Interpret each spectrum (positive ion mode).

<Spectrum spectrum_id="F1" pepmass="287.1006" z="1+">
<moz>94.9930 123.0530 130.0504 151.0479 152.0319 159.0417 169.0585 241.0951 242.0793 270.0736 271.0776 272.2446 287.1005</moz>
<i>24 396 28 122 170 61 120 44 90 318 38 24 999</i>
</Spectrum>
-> Putatively Phenylacetylglutamine (C13H16N2O4, [M+Na]+): NC(=O)CCC(NC(=O)Cc1ccccc1)C(=O)O. Retention 5.3 min. CE 35.
Peaks:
m/z 287.1005 precursor
m/z 270.0736 C13H13NNaO4+ loss of NH3
m/z 169.0585 C5H10N2NaO3+ loss of C8H6O
m/z 152.0319 C5H7NNaO3+ loss of C8H9NO
m/z 151.0479 C5H8N2NaO2+ loss of C8H8O2
m/z 123.0530 C4H8N2NaO+ loss of C9H8O3

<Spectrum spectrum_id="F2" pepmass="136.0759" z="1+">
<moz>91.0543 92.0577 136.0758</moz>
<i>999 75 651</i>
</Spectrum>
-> The ion is C8H10NO+. Retention 5.3 min. CE 35.
Peaks:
m/z 136.0758 precursor
m/z 91.0543 C7H7+ loss of CH3NO

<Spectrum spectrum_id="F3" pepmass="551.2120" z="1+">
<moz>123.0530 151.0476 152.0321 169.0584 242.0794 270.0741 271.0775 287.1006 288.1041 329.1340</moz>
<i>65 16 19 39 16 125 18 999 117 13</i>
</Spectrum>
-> The ion is C26H32N4NaO8+. Retention 5.3 min. CE 35.
Peaks:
m/z 287.1006 C13H16N2NaO4+
m/z 270.0741 C13H13NNaO4+
m/z 123.0530 C4H8N2NaO+

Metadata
MS platform: Thermo Orbitrap Exploris 480
Study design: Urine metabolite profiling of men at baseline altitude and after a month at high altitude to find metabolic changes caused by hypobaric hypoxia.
This injection: run type: pooled QC; sample source: Solvent Mixture; material: Urine
Data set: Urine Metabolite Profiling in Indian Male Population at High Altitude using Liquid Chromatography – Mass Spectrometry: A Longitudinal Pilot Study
